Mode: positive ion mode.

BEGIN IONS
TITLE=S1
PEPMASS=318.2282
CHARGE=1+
67.0543 10 C5H7+
81.0700 13 C6H9+
95.0858 21 C7H11+
111.0443 14 C6H7O2+
149.1325 10 C11H17+ (loss of C5H15NO5)
153.0910 10 C9H13O2+ (loss of C7H19NO3)
173.1324 72 C13H17+ (loss of C3H15NO5)
175.1479 17 C13H19+ (loss of C3H13NO5)
191.1428 56 C13H19O+ (loss of C3H13NO4)
193.1585 18 C13H21O+ (loss of C3H11NO4)
219.1380 11 C14H19O2+ (loss of C2H13NO3)
223.1694 100 C14H23O2+ (loss of C2H9NO3)
237.1486 27 C14H21O3+ (loss of C2H11NO2)
269.1748 38 C15H25O4+ (loss of CH7NO)
END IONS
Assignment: Composition C16H32NO5+; not identified further. Estimated probability 1.00. RT = 8.7 min

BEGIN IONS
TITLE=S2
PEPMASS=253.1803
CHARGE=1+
57.0337 18 C3H5O+ (loss of C12H20O2)
81.0700 19 C6H9+ (loss of C9H16O3)
85.0650 14 C5H9O+ (loss of C10H16O2)
93.0702 13 C7H9+ (loss of C8H16O3)
95.0858 25 C7H11+ (loss of C8H14O3)
107.0858 15 C8H11+ (loss of C7H14O3)
119.0857 13 C9H11+ (loss of C6H14O3)
175.1480 21 C13H19+ (loss of C2H6O3)
189.1636 15 C14H21+ (loss of CH2O2 + H2O)
193.1585 15 C13H21O+ (loss of C2H4O2)
203.1432 17 C14H19O+ (loss of CH6O2)
221.1538 55 C14H21O2+ (loss of CH4O)
225.1851 44 C14H25O2+ (loss of CO)
253.1800 100 precursor
END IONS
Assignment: Composition C15H25O3+; not identified further. Estimated probability 1.00. RT = 8.7 min

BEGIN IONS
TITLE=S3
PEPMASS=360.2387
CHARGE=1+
95.0858 35 C7H11+
97.0651 31 C6H9O+
109.1015 30 C8H13+
113.0600 33 C6H9O2+
121.1013 31 C9H13+
123.0805 34
127.0753 57 C7H11O2+
233.1539 33 C15H21O2+ (loss of C3H13NO4)
251.1642 67 C15H23O3+ (loss of C3H11NO3)
261.1486 100 C16H21O3+ (loss of C2H13NO3)
279.1596 41 C16H23O4+ (loss of C2H11NO2)
279.1955 54 C17H27O3+ (loss of CH7NO3)
293.1749 87 C17H25O4+ (loss of CH9NO2)
329.1959 43 C17H29O6+ (loss of CH5N)
END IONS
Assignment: Ion C18H34NO6+, likely [M+NH4]+ of C18H30O6; structure open. Estimated probability 0.97. RT = 8.7 min

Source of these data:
Listed for the study as a whole: environmental samples, Synechococcus
MS platform: Q Exactive
Material: marine DOM extract with 15 ug/mL algae extract added
Method: positive mode, Q Exactive, MS2 DDA
Project: DOM LCMS Interlab Ring Trial - Lab 2
Keywords: Interlab DOM LCMS ring trial
